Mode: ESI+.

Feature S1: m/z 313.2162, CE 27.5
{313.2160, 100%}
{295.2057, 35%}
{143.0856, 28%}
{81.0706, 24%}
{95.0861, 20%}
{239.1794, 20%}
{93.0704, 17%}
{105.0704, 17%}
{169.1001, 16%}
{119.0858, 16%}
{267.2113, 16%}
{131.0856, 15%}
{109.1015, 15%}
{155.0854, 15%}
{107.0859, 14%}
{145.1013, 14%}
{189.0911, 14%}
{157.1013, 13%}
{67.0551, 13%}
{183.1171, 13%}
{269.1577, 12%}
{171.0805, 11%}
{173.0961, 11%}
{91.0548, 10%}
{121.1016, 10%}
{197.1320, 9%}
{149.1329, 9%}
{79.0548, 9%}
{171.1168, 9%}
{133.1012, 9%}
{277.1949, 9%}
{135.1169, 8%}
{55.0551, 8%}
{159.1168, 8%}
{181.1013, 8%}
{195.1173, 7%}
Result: The ion is C21H29O2+.
Annotated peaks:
- m/z 55.0551 C4H7+
- m/z 67.0551 C5H7+
- m/z 79.0548 C6H7+
- m/z 81.0706 C6H9+
- m/z 91.0548 C7H7+
- m/z 93.0704 C7H9+
- m/z 95.0861 C7H11+
- m/z 105.0704 C8H9+
- m/z 107.0859 C8H11+
- m/z 109.1015 C8H13+
- m/z 119.0858 C9H11+ loss of C12H18O2
- m/z 121.1016 C9H13+ loss of C12H16O2
- m/z 131.0856 C10H11+ loss of C11H18O2
- m/z 133.1012 C10H13+ loss of C11H16O2
- m/z 135.1169 C10H15+ loss of C11H14O2
- m/z 143.0856 C11H11+ loss of C10H18O2
- m/z 145.1013 C11H13+ loss of C10H16O2
- m/z 149.1329 C11H17+ loss of C10H12O2
- m/z 155.0854 C12H11+ loss of C9H18O2
- m/z 157.1013 C12H13+ loss of C9H16O2
- m/z 159.1168 C12H15+ loss of C9H14O2
- m/z 171.0805 C12H11O+ loss of C9H18O
- m/z 171.1168 C13H15+ loss of C8H14O2
- m/z 173.0961 C12H13O+ loss of C9H16O
- m/z 181.1013 C14H13+ loss of C7H16O2
- m/z 183.1171 C14H15+ loss of C7H14O2
- m/z 189.0911 C12H13O2+ loss of C9H16
- m/z 195.1173 C15H15+ loss of C6H14O2
- m/z 239.1794 C18H23+ loss of C3H6O2
- m/z 267.2113 C20H27+ loss of CH2O2
- m/z 277.1949 C21H25+ loss of 2 H2O
- m/z 295.2057 C21H27O+ loss of H2O
- m/z 313.2160 precursor

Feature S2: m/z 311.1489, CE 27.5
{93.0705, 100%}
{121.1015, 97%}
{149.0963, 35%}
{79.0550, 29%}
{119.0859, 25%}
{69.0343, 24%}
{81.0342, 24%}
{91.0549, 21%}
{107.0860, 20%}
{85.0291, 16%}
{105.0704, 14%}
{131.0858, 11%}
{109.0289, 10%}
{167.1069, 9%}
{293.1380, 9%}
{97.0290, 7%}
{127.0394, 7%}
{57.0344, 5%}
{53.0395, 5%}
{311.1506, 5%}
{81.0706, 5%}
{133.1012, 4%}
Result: The ion is C16H23O6+.
Annotated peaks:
- m/z 53.0395 C4H5+
- m/z 57.0344 C3H5O+
- m/z 69.0343 C4H5O+
- m/z 79.0550 C6H7+
- m/z 81.0342 C5H5O+
- m/z 81.0706 C6H9+
- m/z 85.0291 C4H5O2+
- m/z 91.0549 C7H7+
- m/z 93.0705 C7H9+
- m/z 97.0290 C5H5O2+
- m/z 105.0704 C8H9+
- m/z 107.0860 C8H11+
- m/z 109.0289 C6H5O2+
- m/z 119.0859 C9H11+ loss of C7H12O6
- m/z 121.1015 C9H13+ loss of C7H10O6
- m/z 127.0394 C6H7O3+ loss of C10H16O3
- m/z 131.0858 C10H11+ loss of C6H12O6
- m/z 133.1012 C10H13+ loss of C6H10O6
- m/z 149.0963 C10H13O+ loss of C6H10O5
- m/z 167.1069 C10H15O2+ loss of C6H8O4
- m/z 311.1506 precursor

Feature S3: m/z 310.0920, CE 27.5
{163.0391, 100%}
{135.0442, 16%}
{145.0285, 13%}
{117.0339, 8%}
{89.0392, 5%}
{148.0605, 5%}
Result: The ion is C14H16NO7+.
Annotated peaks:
- m/z 89.0392 C7H5+
- m/z 117.0339 C8H5O+ loss of C6H11NO6
- m/z 135.0442 C8H7O2+ loss of C6H9NO5
- m/z 145.0285 C9H5O2+ loss of C5H11NO5
- m/z 148.0605 C5H10NO4+ loss of C9H6O3
- m/z 163.0391 C9H7O3+ loss of C5H9NO4

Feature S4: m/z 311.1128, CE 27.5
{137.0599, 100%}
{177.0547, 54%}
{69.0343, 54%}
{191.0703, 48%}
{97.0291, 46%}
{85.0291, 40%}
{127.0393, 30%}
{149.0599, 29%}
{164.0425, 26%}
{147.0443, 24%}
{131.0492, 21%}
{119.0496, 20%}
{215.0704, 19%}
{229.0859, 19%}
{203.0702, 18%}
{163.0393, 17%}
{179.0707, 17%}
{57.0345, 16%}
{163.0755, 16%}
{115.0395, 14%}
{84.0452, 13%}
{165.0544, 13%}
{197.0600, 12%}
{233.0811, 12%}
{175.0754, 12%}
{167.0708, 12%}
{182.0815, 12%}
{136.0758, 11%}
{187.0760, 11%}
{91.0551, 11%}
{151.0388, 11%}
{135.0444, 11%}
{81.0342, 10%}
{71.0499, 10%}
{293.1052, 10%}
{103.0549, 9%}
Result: The ion is C15H19O7+.
Annotated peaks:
- m/z 57.0345 C3H5O+
- m/z 69.0343 C4H5O+
- m/z 71.0499 C4H7O+
- m/z 81.0342 C5H5O+
- m/z 85.0291 C4H5O2+
- m/z 91.0551 C7H7+
- m/z 97.0291 C5H5O2+
- m/z 103.0549 C8H7+
- m/z 115.0395 C5H7O3+ loss of C10H12O4
- m/z 119.0496 C8H7O+ loss of C7H12O6
- m/z 127.0393 C6H7O3+ loss of C9H12O4
- m/z 131.0492 C9H7O+ loss of C6H12O6
- m/z 135.0444 C8H7O2+ loss of C7H12O5
- m/z 137.0599 C8H9O2+ loss of C7H10O5
- m/z 147.0443 C9H7O2+ loss of C6H12O5
- m/z 149.0599 C9H9O2+ loss of C6H10O5
- m/z 151.0388 C8H7O3+ loss of C7H12O4
- m/z 163.0393 C9H7O3+ loss of C6H12O4
- m/z 163.0755 C10H11O2+ loss of C5H8O5
- m/z 165.0544 C9H9O3+ loss of C6H10O4
- m/z 167.0708 C9H11O3+ loss of C6H8O4
- m/z 175.0754 C11H11O2+ loss of C4H8O5
- m/z 177.0547 C10H9O3+ loss of C5H10O4
- m/z 179.0707 C10H11O3+ loss of C5H8O4
- m/z 187.0760 C12H11O2+ loss of C3H8O5
- m/z 191.0703 C11H11O3+ loss of C4H8O4
- m/z 197.0600 C13H9O2+ loss of C2H10O5
- m/z 203.0702 C12H11O3+ loss of C3H8O4
- m/z 215.0704 C13H11O3+ loss of C2H8O4
- m/z 229.0859 C14H13O3+ loss of CH6O4
- m/z 233.0811 C13H13O4+ loss of C2H6O3

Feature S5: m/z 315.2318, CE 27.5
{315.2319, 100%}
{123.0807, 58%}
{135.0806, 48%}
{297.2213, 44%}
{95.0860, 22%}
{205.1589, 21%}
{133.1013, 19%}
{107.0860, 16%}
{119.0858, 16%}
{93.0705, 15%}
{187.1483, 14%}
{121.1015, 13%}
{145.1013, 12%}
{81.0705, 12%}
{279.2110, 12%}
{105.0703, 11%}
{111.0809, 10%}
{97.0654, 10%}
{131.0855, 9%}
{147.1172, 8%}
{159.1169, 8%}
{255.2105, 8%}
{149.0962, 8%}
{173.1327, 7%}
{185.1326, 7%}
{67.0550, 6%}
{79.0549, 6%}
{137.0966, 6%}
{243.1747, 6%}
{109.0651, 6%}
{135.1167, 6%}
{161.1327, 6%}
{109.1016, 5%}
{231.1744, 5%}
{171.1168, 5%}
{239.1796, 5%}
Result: Likely formula C21H30O2 ([M+H]+, ion C21H31O2+). Likely class: Steroids and steroid derivatives.
Annotated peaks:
- m/z 67.0550 C5H7+
- m/z 79.0549 C6H7+
- m/z 81.0705 C6H9+
- m/z 93.0705 C7H9+
- m/z 95.0860 C7H11+
- m/z 97.0654 C6H9O+
- m/z 105.0703 C8H9+
- m/z 107.0860 C8H11+
- m/z 109.0651 C7H9O+
- m/z 109.1016 C8H13+
- m/z 111.0809 C7H11O+
- m/z 119.0858 C9H11+ loss of C12H20O2
- m/z 121.1015 C9H13+ loss of C12H18O2
- m/z 123.0807 C8H11O+ loss of C13H20O
- m/z 131.0855 C10H11+ loss of C11H20O2
- m/z 133.1013 C10H13+ loss of C11H18O2
- m/z 135.0806 C9H11O+ loss of C12H20O
- m/z 135.1167 C10H15+ loss of C11H16O2
- m/z 137.0966 C9H13O+ loss of C12H18O
- m/z 145.1013 C11H13+ loss of C10H18O2
- m/z 147.1172 C11H15+ loss of C10H16O2
- m/z 149.0962 C10H13O+ loss of C11H18O
- m/z 159.1169 C12H15+ loss of C9H16O2
- m/z 161.1327 C12H17+ loss of C9H14O2
- m/z 171.1168 C13H15+ loss of C8H16O2
- m/z 173.1327 C13H17+ loss of C8H14O2
- m/z 185.1326 C14H17+ loss of C7H14O2
- m/z 187.1483 C14H19+ loss of C7H12O2
- m/z 205.1589 C14H21O+ loss of C7H10O
- m/z 231.1744 C16H23O+ loss of C5H8O
- m/z 239.1796 C18H23+ loss of C3H8O2
- m/z 243.1747 C17H23O+ loss of C4H8O
- m/z 255.2105 C19H27+ loss of C2H4O2
- m/z 279.2110 C21H27+ loss of 2 H2O
- m/z 297.2213 C21H29O+ loss of H2O
- m/z 315.2319 precursor

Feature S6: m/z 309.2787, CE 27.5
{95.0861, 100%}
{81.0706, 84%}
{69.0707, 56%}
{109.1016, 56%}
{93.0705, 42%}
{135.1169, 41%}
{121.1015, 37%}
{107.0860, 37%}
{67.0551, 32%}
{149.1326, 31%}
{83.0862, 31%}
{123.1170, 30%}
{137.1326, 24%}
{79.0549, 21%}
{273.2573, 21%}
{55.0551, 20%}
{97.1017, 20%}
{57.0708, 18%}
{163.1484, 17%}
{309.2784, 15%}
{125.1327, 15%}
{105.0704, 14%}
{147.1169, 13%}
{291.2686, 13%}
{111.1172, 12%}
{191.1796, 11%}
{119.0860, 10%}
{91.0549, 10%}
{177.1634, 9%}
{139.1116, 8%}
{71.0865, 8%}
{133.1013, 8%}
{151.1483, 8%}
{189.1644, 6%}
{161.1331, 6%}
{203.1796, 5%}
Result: The ion is C20H37O2+. Likely class: Fatty Acyls.
Annotated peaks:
- m/z 55.0551 C4H7+
- m/z 57.0708 C4H9+
- m/z 67.0551 C5H7+
- m/z 69.0707 C5H9+
- m/z 71.0865 C5H11+
- m/z 79.0549 C6H7+
- m/z 81.0706 C6H9+
- m/z 83.0862 C6H11+
- m/z 91.0549 C7H7+
- m/z 93.0705 C7H9+
- m/z 95.0861 C7H11+
- m/z 97.1017 C7H13+
- m/z 105.0704 C8H9+
- m/z 107.0860 C8H11+
- m/z 109.1016 C8H13+
- m/z 111.1172 C8H15+ loss of C12H22O2
- m/z 119.0860 C9H11+ loss of C11H26O2
- m/z 121.1015 C9H13+ loss of C11H24O2
- m/z 123.1170 C9H15+ loss of C11H22O2
- m/z 125.1327 C9H17+ loss of C11H20O2
- m/z 133.1013 C10H13+ loss of C10H24O2
- m/z 135.1169 C10H15+ loss of C10H22O2
- m/z 137.1326 C10H17+ loss of C10H20O2
- m/z 139.1116 C9H15O+ loss of C11H22O
- m/z 147.1169 C11H15+ loss of C9H22O2
- m/z 149.1326 C11H17+ loss of C9H20O2
- m/z 151.1483 C11H19+ loss of C9H18O2
- m/z 161.1331 C12H17+ loss of C8H20O2
- m/z 163.1484 C12H19+ loss of C8H18O2
- m/z 177.1634 C13H21+ loss of C7H16O2
- m/z 191.1796 C14H23+ loss of C6H14O2
- m/z 291.2686 C20H35O+ loss of H2O
- m/z 309.2784 precursor

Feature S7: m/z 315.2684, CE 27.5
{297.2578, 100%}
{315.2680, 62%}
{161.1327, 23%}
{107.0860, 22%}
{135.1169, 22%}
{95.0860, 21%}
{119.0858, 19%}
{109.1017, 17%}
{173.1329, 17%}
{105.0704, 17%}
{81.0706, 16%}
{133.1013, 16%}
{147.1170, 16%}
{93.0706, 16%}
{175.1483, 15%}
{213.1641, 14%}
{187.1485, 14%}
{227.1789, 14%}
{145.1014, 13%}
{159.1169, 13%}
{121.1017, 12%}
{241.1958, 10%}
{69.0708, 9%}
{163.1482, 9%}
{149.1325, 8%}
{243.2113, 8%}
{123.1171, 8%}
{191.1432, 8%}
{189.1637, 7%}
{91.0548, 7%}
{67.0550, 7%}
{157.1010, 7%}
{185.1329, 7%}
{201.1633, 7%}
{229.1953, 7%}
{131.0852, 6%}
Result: The ion is C22H35O+. Likely class: Steroids and steroid derivatives.
Structure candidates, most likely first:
- Ganaxolone, CC(=O)C1CCC2C3CCC4CC(C)(O)CCC4(C)C3CCC12C as [M+H-H2O]+: 0.22
- CC(=O)C1CCC2C3CC=C4CC(C)CCC4(C)C3CCC12C as [M+H]+: 0.19
- CC(=O)C1CCC2C1(C)CCC1C3(C)CCC(O)CC3CCC12C as [M+H-H2O]+: 0.07
- CC=C1CCC2C3CCC4CC(C)(O)CCC4(C)C3CC(O)C12C as [M+H-H2O]+: 0.07
- CC(CO)C1CCC2C3CC=C4CC(O)CCC4(C)C3CCC12C as [M+H-H2O]+: 0.07
- other: 0.38
Annotated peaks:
- m/z 67.0550 C5H7+
- m/z 69.0708 C5H9+
- m/z 81.0706 C6H9+
- m/z 91.0548 C7H7+
- m/z 93.0706 C7H9+
- m/z 95.0860 C7H11+
- m/z 105.0704 C8H9+
- m/z 107.0860 C8H11+
- m/z 109.1017 C8H13+
- m/z 119.0858 C9H11+ loss of C13H24O
- m/z 121.1017 C9H13+ loss of C13H22O
- m/z 123.1171 C9H15+ loss of C13H20O
- m/z 131.0852 C10H11+ loss of C12H24O
- m/z 133.1013 C10H13+ loss of C12H22O
- m/z 135.1169 C10H15+ loss of C12H20O
- m/z 145.1014 C11H13+ loss of C11H22O
- m/z 147.1170 C11H15+ loss of C11H20O
- m/z 149.1325 C11H17+ loss of C11H18O
- m/z 157.1010 C12H13+ loss of C10H22O
- m/z 159.1169 C12H15+ loss of C10H20O
- m/z 161.1327 C12H17+ loss of C10H18O
- m/z 163.1482 C12H19+ loss of C10H16O
- m/z 173.1329 C13H17+ loss of C9H18O
- m/z 175.1483 C13H19+ loss of C9H16O
- m/z 185.1329 C14H17+ loss of C8H18O
- m/z 187.1485 C14H19+ loss of C8H16O
- m/z 189.1637 C14H21+ loss of C8H14O
- m/z 191.1432 C13H19O+ loss of C9H16
- m/z 213.1641 C16H21+ loss of C6H14O
- m/z 229.1953 C17H25+ loss of C5H10O
- m/z 241.1958 C18H25+ loss of C4H10O
- m/z 243.2113 C18H27+ loss of C4H8O
- m/z 297.2578 C22H33+ loss of H2O
- m/z 315.2680 precursor

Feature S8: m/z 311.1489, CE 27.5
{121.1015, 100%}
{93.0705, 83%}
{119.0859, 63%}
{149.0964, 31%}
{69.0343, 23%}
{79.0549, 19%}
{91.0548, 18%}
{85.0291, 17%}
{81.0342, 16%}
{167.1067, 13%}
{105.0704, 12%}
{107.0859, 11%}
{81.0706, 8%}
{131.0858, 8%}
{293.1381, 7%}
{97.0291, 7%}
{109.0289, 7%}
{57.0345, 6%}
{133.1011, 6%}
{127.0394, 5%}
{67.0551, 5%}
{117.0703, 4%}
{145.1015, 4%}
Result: The ion is C16H23O6+.
Annotated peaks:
- m/z 57.0345 C3H5O+
- m/z 67.0551 C5H7+
- m/z 69.0343 C4H5O+
- m/z 79.0549 C6H7+
- m/z 81.0342 C5H5O+
- m/z 81.0706 C6H9+
- m/z 85.0291 C4H5O2+
- m/z 91.0548 C7H7+
- m/z 93.0705 C7H9+
- m/z 97.0291 C5H5O2+
- m/z 105.0704 C8H9+
- m/z 107.0859 C8H11+
- m/z 109.0289 C6H5O2+
- m/z 117.0703 C9H9+ loss of C7H14O6
- m/z 119.0859 C9H11+ loss of C7H12O6
- m/z 121.1015 C9H13+ loss of C7H10O6
- m/z 127.0394 C6H7O3+ loss of C10H16O3
- m/z 131.0858 C10H11+ loss of C6H12O6
- m/z 133.1011 C10H13+ loss of C6H10O6
- m/z 145.1015 C11H13+ loss of C5H10O6
- m/z 149.0964 C10H13O+ loss of C6H10O5
- m/z 167.1067 C10H15O2+ loss of C6H8O4

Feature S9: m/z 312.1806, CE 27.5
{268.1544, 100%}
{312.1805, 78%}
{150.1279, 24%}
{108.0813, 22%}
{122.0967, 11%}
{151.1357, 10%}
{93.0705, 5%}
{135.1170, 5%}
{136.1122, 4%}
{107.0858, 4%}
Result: The ion is C16H26NO5+.
Annotated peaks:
- m/z 93.0705 C7H9+
- m/z 107.0858 C8H11+
- m/z 108.0813 C7H10N+
- m/z 122.0967 C8H12N+ loss of C8H14O5
- m/z 135.1170 C10H15+ loss of C6H11NO5
- m/z 136.1122 C9H14N+ loss of C7H12O5
- m/z 150.1279 C10H16N+ loss of C6H10O5
- m/z 268.1544 C14H22NO4+ loss of C2H4O
- m/z 312.1805 precursor

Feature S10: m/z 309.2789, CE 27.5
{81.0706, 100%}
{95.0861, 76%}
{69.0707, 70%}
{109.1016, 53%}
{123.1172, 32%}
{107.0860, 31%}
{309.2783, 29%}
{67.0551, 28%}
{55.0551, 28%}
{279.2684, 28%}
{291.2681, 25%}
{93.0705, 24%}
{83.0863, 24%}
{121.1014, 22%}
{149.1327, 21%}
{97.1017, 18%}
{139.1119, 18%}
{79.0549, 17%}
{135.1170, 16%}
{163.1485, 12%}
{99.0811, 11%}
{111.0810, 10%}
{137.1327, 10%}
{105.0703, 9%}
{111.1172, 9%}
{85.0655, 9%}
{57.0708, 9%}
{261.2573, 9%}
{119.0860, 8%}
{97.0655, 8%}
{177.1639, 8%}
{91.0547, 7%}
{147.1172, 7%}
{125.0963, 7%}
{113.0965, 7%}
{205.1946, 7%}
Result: The ion is C20H37O2+. Likely class: Fatty Acyls.
Annotated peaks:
- m/z 55.0551 C4H7+
- m/z 57.0708 C4H9+
- m/z 67.0551 C5H7+
- m/z 69.0707 C5H9+
- m/z 79.0549 C6H7+
- m/z 81.0706 C6H9+
- m/z 83.0863 C6H11+
- m/z 85.0655 C5H9O+
- m/z 91.0547 C7H7+
- m/z 93.0705 C7H9+
- m/z 95.0861 C7H11+
- m/z 97.0655 C6H9O+
- m/z 97.1017 C7H13+
- m/z 99.0811 C6H11O+
- m/z 105.0703 C8H9+
- m/z 107.0860 C8H11+
- m/z 109.1016 C8H13+
- m/z 111.0810 C7H11O+ loss of C13H26O
- m/z 111.1172 C8H15+ loss of C12H22O2
- m/z 113.0965 C7H13O+ loss of C13H24O
- m/z 119.0860 C9H11+ loss of C11H26O2
- m/z 121.1014 C9H13+ loss of C11H24O2
- m/z 123.1172 C9H15+ loss of C11H22O2
- m/z 125.0963 C8H13O+ loss of C12H24O
- m/z 135.1170 C10H15+ loss of C10H22O2
- m/z 137.1327 C10H17+ loss of C10H20O2
- m/z 139.1119 C9H15O+ loss of C11H22O
- m/z 147.1172 C11H15+ loss of C9H22O2
- m/z 149.1327 C11H17+ loss of C9H20O2
- m/z 163.1485 C12H19+ loss of C8H18O2
- m/z 177.1639 C13H21+ loss of C7H16O2
- m/z 279.2684 C19H35O+ loss of CH2O
- m/z 291.2681 C20H35O+ loss of H2O
- m/z 309.2783 precursor

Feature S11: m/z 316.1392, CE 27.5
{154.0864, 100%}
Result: Likely formula C14H21NO7 ([M+H]+, ion C14H22NO7+).
Annotated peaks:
- m/z 154.0864 C8H12NO2+ loss of C6H10O5

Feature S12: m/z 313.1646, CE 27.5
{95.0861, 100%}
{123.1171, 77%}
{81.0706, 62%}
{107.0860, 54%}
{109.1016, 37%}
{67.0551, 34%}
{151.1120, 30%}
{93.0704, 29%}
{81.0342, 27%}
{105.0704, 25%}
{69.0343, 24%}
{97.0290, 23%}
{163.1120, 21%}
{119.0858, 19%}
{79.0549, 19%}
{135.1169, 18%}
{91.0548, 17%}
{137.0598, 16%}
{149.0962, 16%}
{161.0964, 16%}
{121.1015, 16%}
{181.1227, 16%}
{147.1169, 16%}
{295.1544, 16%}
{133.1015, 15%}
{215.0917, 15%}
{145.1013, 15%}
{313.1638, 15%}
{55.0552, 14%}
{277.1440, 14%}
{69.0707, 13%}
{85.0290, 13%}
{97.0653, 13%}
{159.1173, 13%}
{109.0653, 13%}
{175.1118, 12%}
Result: The ion is C16H25O6+.
Annotated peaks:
- m/z 55.0552 C4H7+
- m/z 67.0551 C5H7+
- m/z 69.0343 C4H5O+
- m/z 69.0707 C5H9+
- m/z 79.0549 C6H7+
- m/z 81.0342 C5H5O+
- m/z 81.0706 C6H9+
- m/z 85.0290 C4H5O2+
- m/z 91.0548 C7H7+
- m/z 93.0704 C7H9+
- m/z 95.0861 C7H11+
- m/z 97.0290 C5H5O2+
- m/z 97.0653 C6H9O+
- m/z 105.0704 C8H9+
- m/z 107.0860 C8H11+
- m/z 109.0653 C7H9O+
- m/z 109.1016 C8H13+
- m/z 119.0858 C9H11+ loss of C7H14O6
- m/z 121.1015 C9H13+ loss of C7H12O6
- m/z 123.1171 C9H15+ loss of C7H10O6
- m/z 133.1015 C10H13+ loss of C6H12O6
- m/z 135.1169 C10H15+ loss of C6H10O6
- m/z 137.0598 C8H9O2+ loss of C8H16O4
- m/z 145.1013 C11H13+ loss of C5H12O6
- m/z 147.1169 C11H15+ loss of C5H10O6
- m/z 149.0962 C10H13O+ loss of C6H12O5
- m/z 151.1120 C10H15O+ loss of C6H10O5
- m/z 159.1173 C12H15+ loss of C4H10O6
- m/z 161.0964 C11H13O+ loss of C5H12O5
- m/z 163.1120 C11H15O+ loss of C5H10O5
- m/z 175.1118 C12H15O+ loss of C4H10O5
- m/z 181.1227 C11H17O2+ loss of C5H8O4
- m/z 215.0917 C10H15O5+ loss of C6H10O
- m/z 277.1440 C16H21O4+ loss of 2 H2O
- m/z 295.1544 C16H23O5+ loss of H2O
- m/z 313.1638 precursor

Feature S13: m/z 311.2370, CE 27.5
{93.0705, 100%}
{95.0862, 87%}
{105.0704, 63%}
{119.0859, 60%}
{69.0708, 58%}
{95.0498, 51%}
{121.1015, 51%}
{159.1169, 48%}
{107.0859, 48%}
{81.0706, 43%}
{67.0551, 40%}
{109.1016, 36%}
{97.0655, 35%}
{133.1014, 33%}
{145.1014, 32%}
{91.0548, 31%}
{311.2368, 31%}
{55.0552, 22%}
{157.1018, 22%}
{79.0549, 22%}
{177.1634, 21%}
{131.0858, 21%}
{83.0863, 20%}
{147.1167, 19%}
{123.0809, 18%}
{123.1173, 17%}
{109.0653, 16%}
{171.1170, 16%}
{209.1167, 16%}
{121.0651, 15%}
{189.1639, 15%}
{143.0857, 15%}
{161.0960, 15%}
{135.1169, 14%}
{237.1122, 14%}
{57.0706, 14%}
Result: The ion is C22H31O+.
Structure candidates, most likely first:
- Desogestrel, C#CC1(O)CCC2C3CCC4=CCCCC4C3C(=C)CC21CC as [M+H]+: 0.07
- CC(C=CC=C(C)C1=CC2=C(C)CCCC2(C)CCC1)=CC=O as [M+H]+: 0.07
- CC(C=CC=C(C)C1=CC2=C(CCC1)CCCC2(C)C)=CC=O as [M+H]+: 0.06
- CC12Cc3cocc3CC1CCC1C2CCC2(C)C1CCC2(C)O as [M+H-H2O]+: 0.04
- other: 0.76
Annotated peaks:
- m/z 55.0552 C4H7+
- m/z 57.0706 C4H9+
- m/z 67.0551 C5H7+
- m/z 69.0708 C5H9+
- m/z 79.0549 C6H7+
- m/z 81.0706 C6H9+
- m/z 83.0863 C6H11+
- m/z 91.0548 C7H7+
- m/z 93.0705 C7H9+
- m/z 95.0498 C6H7O+
- m/z 95.0862 C7H11+
- m/z 97.0655 C6H9O+
- m/z 105.0704 C8H9+
- m/z 107.0859 C8H11+
- m/z 109.0653 C7H9O+
- m/z 109.1016 C8H13+
- m/z 119.0859 C9H11+ loss of C13H20O
- m/z 121.0651 C8H9O+ loss of C14H22
- m/z 121.1015 C9H13+ loss of C13H18O
- m/z 123.0809 C8H11O+ loss of C14H20
- m/z 123.1173 C9H15+ loss of C13H16O
- m/z 131.0858 C10H11+ loss of C12H20O
- m/z 133.1014 C10H13+ loss of C12H18O
- m/z 135.1169 C10H15+ loss of C12H16O
- m/z 143.0857 C11H11+ loss of C11H20O
- m/z 145.1014 C11H13+ loss of C11H18O
- m/z 147.1167 C11H15+ loss of C11H16O
- m/z 157.1018 C12H13+ loss of C10H18O
- m/z 159.1169 C12H15+ loss of C10H16O
- m/z 161.0960 C11H13O+ loss of C11H18
- m/z 171.1170 C13H15+ loss of C9H16O
- m/z 177.1634 C13H21+ loss of C9H10O
- m/z 189.1639 C14H21+ loss of C8H10O
- m/z 311.2368 precursor

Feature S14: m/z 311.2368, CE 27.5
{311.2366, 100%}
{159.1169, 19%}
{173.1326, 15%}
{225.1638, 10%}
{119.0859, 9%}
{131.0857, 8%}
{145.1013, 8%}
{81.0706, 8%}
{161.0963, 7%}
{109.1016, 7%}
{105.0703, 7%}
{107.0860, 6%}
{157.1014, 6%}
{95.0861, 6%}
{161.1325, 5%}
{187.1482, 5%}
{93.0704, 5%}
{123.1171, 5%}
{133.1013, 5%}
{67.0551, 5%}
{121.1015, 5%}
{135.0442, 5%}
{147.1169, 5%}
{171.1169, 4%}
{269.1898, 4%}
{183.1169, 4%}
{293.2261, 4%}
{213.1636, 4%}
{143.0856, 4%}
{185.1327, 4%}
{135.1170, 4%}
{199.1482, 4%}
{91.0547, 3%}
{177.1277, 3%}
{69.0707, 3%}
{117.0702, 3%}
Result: The ion is C22H31O+.
Annotated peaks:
- m/z 67.0551 C5H7+
- m/z 69.0707 C5H9+
- m/z 81.0706 C6H9+
- m/z 91.0547 C7H7+
- m/z 93.0704 C7H9+
- m/z 95.0861 C7H11+
- m/z 105.0703 C8H9+
- m/z 107.0860 C8H11+
- m/z 109.1016 C8H13+
- m/z 117.0702 C9H9+ loss of C13H22O
- m/z 119.0859 C9H11+ loss of C13H20O
- m/z 121.1015 C9H13+ loss of C13H18O
- m/z 123.1171 C9H15+ loss of C13H16O
- m/z 131.0857 C10H11+ loss of C12H20O
- m/z 133.1013 C10H13+ loss of C12H18O
- m/z 135.1170 C10H15+ loss of C12H16O
- m/z 143.0856 C11H11+ loss of C11H20O
- m/z 145.1013 C11H13+ loss of C11H18O
- m/z 147.1169 C11H15+ loss of C11H16O
- m/z 157.1014 C12H13+ loss of C10H18O
- m/z 159.1169 C12H15+ loss of C10H16O
- m/z 161.0963 C11H13O+ loss of C11H18
- m/z 161.1325 C12H17+ loss of C10H14O
- m/z 171.1169 C13H15+ loss of C9H16O
- m/z 173.1326 C13H17+ loss of C9H14O
- m/z 177.1277 C12H17O+ loss of C10H14
- m/z 183.1169 C14H15+ loss of C8H16O
- m/z 185.1327 C14H17+ loss of C8H14O
- m/z 187.1482 C14H19+ loss of C8H12O
- m/z 199.1482 C15H19+ loss of C7H12O
- m/z 213.1636 C16H21+ loss of C6H10O
- m/z 225.1638 C17H21+ loss of C5H10O
- m/z 269.1898 C19H25O+ loss of C3H6
- m/z 311.2366 precursor

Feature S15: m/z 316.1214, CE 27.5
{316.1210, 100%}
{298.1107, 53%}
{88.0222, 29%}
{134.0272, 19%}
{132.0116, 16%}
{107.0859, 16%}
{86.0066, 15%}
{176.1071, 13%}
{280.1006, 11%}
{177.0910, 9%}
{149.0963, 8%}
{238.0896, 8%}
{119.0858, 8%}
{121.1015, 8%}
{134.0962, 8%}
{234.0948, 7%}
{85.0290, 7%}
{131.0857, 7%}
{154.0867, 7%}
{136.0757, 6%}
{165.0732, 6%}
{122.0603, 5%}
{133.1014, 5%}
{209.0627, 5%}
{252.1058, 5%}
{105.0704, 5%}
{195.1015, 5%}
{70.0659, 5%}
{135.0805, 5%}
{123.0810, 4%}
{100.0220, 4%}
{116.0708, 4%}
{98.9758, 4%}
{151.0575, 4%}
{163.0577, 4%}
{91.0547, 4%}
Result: Likely formula C14H21NO5S ([M+H]+, ion C14H22NO5S+).
Annotated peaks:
- m/z 70.0659 C4H8N+
- m/z 85.0290 C4H5O2+
- m/z 86.0066 C3H4NS+
- m/z 88.0222 C3H6NS+
- m/z 91.0547 C7H7+
- m/z 98.9758 H3O4S+
- m/z 100.0220 C4H6NS+
- m/z 105.0704 C8H9+
- m/z 107.0859 C8H11+
- m/z 116.0708 C5H10NO2+
- m/z 119.0858 C9H11+ loss of C5H11NO5S
- m/z 121.1015 C9H13+ loss of C5H9NO5S
- m/z 122.0603 C7H8NO+ loss of C7H14O4S
- m/z 123.0810 C8H11O+ loss of C6H11NO4S
- m/z 131.0857 C10H11+ loss of C4H11NO5S
- m/z 132.0116 C4H6NO2S+ loss of C10H16O3
- m/z 133.1014 C10H13+ loss of C4H9NO5S
- m/z 134.0272 C4H8NO2S+ loss of C10H14O3
- m/z 134.0962 C9H12N+ loss of C5H10O5S
- m/z 135.0805 C9H11O+ loss of C5H11NO4S
- m/z 136.0757 C8H10NO+ loss of C6H12O4S
- m/z 149.0963 C10H13O+ loss of C4H9NO4S
- m/z 151.0575 C9H11S+ loss of C5H11NO5
- m/z 154.0867 C8H12NO2+ loss of C6H10O3S
- m/z 163.0577 C10H11S+ loss of C4H11NO5
- m/z 165.0732 C10H13S+ loss of C4H9NO5
- m/z 176.1071 C11H14NO+ loss of C3H8O4S
- m/z 177.0910 C11H13O2+ loss of C3H9NO3S
- m/z 195.1015 C11H15O3+ loss of C3H7NO2S
- m/z 209.0627 C11H13O2S+ loss of C3H9NO3
- m/z 234.0948 C13H16NOS+ loss of CH6O4
- m/z 238.0896 C12H16NO2S+ loss of C2H6O3
- m/z 252.1058 C13H18NO2S+ loss of CH2O2 + H2O
- m/z 280.1006 C14H18NO3S+ loss of 2 H2O
- m/z 298.1107 C14H20NO4S+ loss of H2O
- m/z 316.1210 precursor

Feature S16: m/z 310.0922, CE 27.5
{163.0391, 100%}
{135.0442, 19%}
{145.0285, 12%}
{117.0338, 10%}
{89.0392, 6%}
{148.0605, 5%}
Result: The ion is C14H16NO7+.
Annotated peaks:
- m/z 89.0392 C7H5+
- m/z 117.0338 C8H5O+ loss of C6H11NO6
- m/z 135.0442 C8H7O2+ loss of C6H9NO5
- m/z 145.0285 C9H5O2+ loss of C5H11NO5
- m/z 148.0605 C5H10NO4+ loss of C9H6O3
- m/z 163.0391 C9H7O3+ loss of C5H9NO4

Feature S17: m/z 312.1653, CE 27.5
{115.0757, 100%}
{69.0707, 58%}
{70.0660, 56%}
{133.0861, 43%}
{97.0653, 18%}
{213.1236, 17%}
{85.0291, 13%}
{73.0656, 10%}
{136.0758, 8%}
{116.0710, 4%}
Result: The ion is C12H26NO8+.
Annotated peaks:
- m/z 69.0707 C5H9+
- m/z 73.0656 C4H9O+
- m/z 85.0291 C4H5O2+
- m/z 97.0653 C6H9O+
- m/z 115.0757 C6H11O2+ loss of C6H15NO6
- m/z 133.0861 C6H13O3+ loss of C6H13NO5

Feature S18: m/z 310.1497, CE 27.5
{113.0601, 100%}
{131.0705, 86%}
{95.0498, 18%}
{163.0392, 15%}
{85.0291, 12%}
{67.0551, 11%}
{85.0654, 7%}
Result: Likely formula C12H20O8 ([M+NH4]+, ion C12H24NO8+).
Annotated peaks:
- m/z 67.0551 C5H7+
- m/z 85.0291 C4H5O2+
- m/z 85.0654 C5H9O+
- m/z 95.0498 C6H7O+
- m/z 113.0601 C6H9O2+ loss of C6H15NO6
- m/z 131.0705 C6H11O3+ loss of C6H13NO5
- m/z 163.0392 C9H7O3+ loss of C3H17NO5

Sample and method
Organism listed for the study: Melia azedarach
MS platform: Q Exactive
Dataset: Reference metabolome of Melia azedarach, several tissues, redundant spectra removed
